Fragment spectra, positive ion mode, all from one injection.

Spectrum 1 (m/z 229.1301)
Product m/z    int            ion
114.066        97             C4H8N3O+
116.070        55             C5H10NO2+
166.097        100            C8H12N3O+
183.124        8              C8H15N4O+
184.108        16             C8H14N3O2+
185.092        6              C8H13N2O3+
211.119        93             C9H15N4O2+
212.103        53             C9H14N3O3+
Assignment: Likely formula C9H16N4O3 ([M+H]+, ion C9H17N4O3+). Likely class: Carboxylic acids and derivatives. RT 4.9 min.

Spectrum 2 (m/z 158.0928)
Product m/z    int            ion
112.087        100            C5H10N3+
113.071        5              C5H9N2O+
115.087        12             C5H11N2O+
116.071        5              C5H10NO2+
141.066        14             C6H9N2O2+
Assignment: Likely formula C6H11N3O2 ([M+H]+, ion C6H12N3O2+). Likely class: Carboxylic acids and derivatives. RT 7.4 min.
Structure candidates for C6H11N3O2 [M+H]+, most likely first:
- 39% 2-amino-5-(cyanoamino)pentanoic acid, N#CNCCCC(N)C(=O)O
- 10% NC1=NCCCC(C(=O)O)N1
- 51% not listed

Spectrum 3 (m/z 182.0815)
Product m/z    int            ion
136.076        33             C8H10NO+
139.982        32
147.045        5              C9H7O2+
165.055        100            C9H9O3+
Assignment: Likely formula C9H11NO3 ([M+H]+, ion C9H12NO3+). RT 7.9 min.
Structure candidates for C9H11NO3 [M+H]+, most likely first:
- 45% Tyrosine, NC(Cc1ccc(O)cc1)C(=O)O
- 4% 2-[(2-hydroxyphenyl)methylamino]acetic acid, O=C(O)CNCc1ccccc1O
- 51% not listed

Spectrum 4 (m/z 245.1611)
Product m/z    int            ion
113.071        6              C5H9N2O+
115.087        20             C5H11N2O+
139.087        12             C7H11N2O+
141.102        18             C7H13N2O+
157.097        43             C7H13N2O2+
158.081        100            C7H12NO3+
175.108        20             C7H15N2O3+
181.097        11             C9H13N2O2+
183.077        6
200.103        29             C8H14N3O3+
203.150        27             C8H19N4O2+
213.124        21
227.154        10
228.134        60             C10H18N3O3+
Assignment: Likely formula C10H20N4O3 ([M+H]+, ion C10H21N4O3+). Likely class: Carboxylic acids and derivatives. RT 6.6 min.
Structure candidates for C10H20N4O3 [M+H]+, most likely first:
- 11% CC(=O)NC(CCCNC(=N)N(C)C)C(=O)O (in silico)
- 7% CCNC(N)=NCCCC(NC(C)=O)C(=O)O
- 4% CN=C(NC)NCCCC(NC(C)=O)C(=O)O (in silico)
- 78% not listed

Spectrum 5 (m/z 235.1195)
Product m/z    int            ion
110.071        89             C5H8N3+
138.066        6              C6H8N3O+
162.103        100            C9H12N3+
166.061        85             C7H8N3O2+
179.107        55
190.097        18             C10H12N3O+
207.124        82             C10H15N4O+
217.108        25             C11H13N4O+
218.093        6
Assignment: Level 3: C11H14N4O2 | [M+H]+ | Cyclo(his-pro) or isomer | O=C1NC(Cc2cnc[nH]2)C(=O)N2CCCC12. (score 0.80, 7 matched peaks). RT 6.7 min.

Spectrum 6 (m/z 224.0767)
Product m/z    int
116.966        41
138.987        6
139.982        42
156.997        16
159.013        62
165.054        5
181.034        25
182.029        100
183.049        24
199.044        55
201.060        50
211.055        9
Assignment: No confident match or formula. RT 5.4 min.

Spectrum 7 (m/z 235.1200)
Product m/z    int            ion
110.071        89             C5H8N3+
138.067        9              C6H8N3O+
162.103        100            C9H12N3+
166.062        89             C7H8N3O2+
179.107        21
190.098        20             C10H12N3O+
207.125        77             C10H15N4O+
217.109        25             C11H13N4O+
218.093        5
Assignment: Tentative: Cyclo(his-pro) (C11H14N4O2, [M+H]+), O=C1NC(Cc2cnc[nH]2)C(=O)N2CCCC12, or a close isomer. (Organic acids and derivatives > Carboxylic acids and derivatives). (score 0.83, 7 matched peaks). RT 6.3 min.

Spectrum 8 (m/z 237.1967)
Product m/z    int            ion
119.086        13             C9H11+
121.101        4              C9H13+
138.128        10             C9H16N+
140.107        24
156.139        4              C9H18NO+
161.133        60             C12H17+
178.159        100            C12H20N+
180.138        56             C11H18NO+
219.186        7              C14H23N2+
220.169        5              C14H22NO+
Assignment: Tentative composition C14H25N2O+. RT 9.0 min.

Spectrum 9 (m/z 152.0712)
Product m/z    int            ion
110.060        100            C6H8NO+
125.060        10             C7H9O2+
134.060        25             C8H8NO+
Assignment: Ion formula C8H10NO2+; adduct and structure open. Possibly formed in the source. RT 8.0 min.

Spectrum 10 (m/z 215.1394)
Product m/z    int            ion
111.092        10             C6H11N2+
129.102        100            C6H13N2O+
171.113        19             C8H15N2O2+
183.113        4              C9H15N2O2+
197.128        12             C10H17N2O2+
Assignment: Likely formula C10H18N2O3 ([M+H]+, ion C10H19N2O3+). RT 7.3 min.
Structure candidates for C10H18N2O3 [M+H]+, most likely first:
- 22% CC(O)CC(=O)NC1CCCCNC1=O (in silico)
- 78% not listed

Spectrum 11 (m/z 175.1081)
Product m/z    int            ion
112.076        100            C6H10NO+
116.071        6              C5H10NO2+
129.103        20             C6H13N2O+
133.012        4
135.008        4
157.098        13             C7H13N2O2+
157.109        10
158.093        14
Assignment: Likely formula C7H14N2O3 ([M+H]+, ion C7H15N2O3+). RT 5.7 min.
Structure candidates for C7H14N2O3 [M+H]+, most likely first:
- 12% N-epsilon-Formyl-L-lysine, NC(CCCCNC=O)C(=O)O
- 88% not listed

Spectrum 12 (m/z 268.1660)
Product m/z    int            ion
209.129        100            C11H17N2O2+
226.155        55             C11H20N3O2+
250.155        19             C13H20N3O2+
Assignment: Likely formula C13H21N3O3 ([M+H]+, ion C13H22N3O3+). Likely class: Carboxylic acids and derivatives. RT 8.2 min.
Structure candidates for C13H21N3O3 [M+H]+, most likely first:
- 21% CC(=O)NCCCCC1NC(=O)C2CCCN2C1=O (in silico)
- 79% not listed

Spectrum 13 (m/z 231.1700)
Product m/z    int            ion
126.092        61             C7H12NO+
128.107        12             C7H14NO+
130.087        100            C6H12NO2+
154.086        21             C8H12NO2+
172.098        100            C8H14NO3+
181.098        6
187.181        7              C10H23N2O+
189.161        31             C9H21N2O2+
199.108        16
213.088        6
213.124        25
213.161        19             C11H21N2O2+
Assignment: Likely formula C11H22N2O3 ([M+H]+, ion C11H23N2O3+). Likely class: Carboxylic acids and derivatives. RT 4.7 min.
Structure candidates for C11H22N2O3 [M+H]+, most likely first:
- 8% 2-acetamido-6-(propylamino)hexanoic acid, CCCNCCCCC(NC(C)=O)C(=O)O
- 3% 2-acetamido-6-(propan-2-ylamino)hexanoic acid, CC(=O)NC(CCCCNC(C)C)C(=O)O
- 89% not listed

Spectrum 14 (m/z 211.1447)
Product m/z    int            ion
135.092        27             C8H11N2+
149.107        13             C9H13N2+
152.070        6              C8H10NO2+
179.118        100            C10H15N2O+
193.134        14             C11H17N2O+
Assignment: Tentative composition C11H19N2O2+. RT 7.8 min.

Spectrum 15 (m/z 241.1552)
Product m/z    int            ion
111.091        4              C6H11N2+
112.075        4              C6H10NO+
122.071        6
122.096        27             C8H12N+
128.107        13             C7H14NO+
135.092        10             C8H11N2+
140.107        18
144.102        5              C7H14NO2+
149.108        6              C9H13N2+
164.107        10             C10H14NO+
179.118        6              C10H15N2O+
181.134        17             C10H17N2O+
182.118        11             C10H16NO2+
191.118        5              C11H15N2O+
196.097        38             C10H14NO3+
199.045        4
199.144        100            C10H19N2O2+
209.129        27             C11H17N2O2+
223.109        5
223.144        19             C12H19N2O2+
241.156        5              C12H21N2O3+ precursor
Assignment: Tentative composition C12H21N2O3+. RT 7.3 min.

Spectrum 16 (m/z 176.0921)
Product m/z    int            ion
112.076        23             C6H10NO+
130.086        79             C6H12NO2+
158.081        100            C7H12NO3+
Assignment: Likely formula C7H13NO4 ([M+H]+, ion C7H14NO4+). Likely class: Carboxylic acids and derivatives. RT 4.4 min.
Structure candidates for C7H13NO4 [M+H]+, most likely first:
- 18% 2-(dimethylamino)pentanedioic acid, CN(C)C(CCC(=O)O)C(=O)O
- 3% 2-(ethylamino)pentanedioic acid, CCNC(CCC(=O)O)C(=O)O
- 79% not listed

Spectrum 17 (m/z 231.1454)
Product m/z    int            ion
113.071        6              C5H9N2O+
115.087        34             C5H11N2O+
127.087        5              C6H11N2O+
139.087        7              C7H11N2O+
157.097        100            C7H13N2O2+
158.081        37             C7H12NO3+
172.108        9              C7H14N3O2+
175.108        38             C7H15N2O3+
189.135        16             C7H17N4O2+
200.103        43             C8H14N3O3+
213.136        8
214.119        72             C9H16N3O3+
214.162        5
Assignment: Likely formula C9H18N4O3 ([M+H]+, ion C9H19N4O3+). Likely class: Carboxylic acids and derivatives. RT 6.2 min.

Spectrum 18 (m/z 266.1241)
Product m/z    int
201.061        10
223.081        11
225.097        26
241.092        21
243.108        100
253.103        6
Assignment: Not annotated. RT 4.8 min.

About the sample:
Sample origin: Actinomycetes
Sample metadata: extract: dichloromethane/methanol
Study: T ISH SEVEN STRAIN MODELLING
Accession: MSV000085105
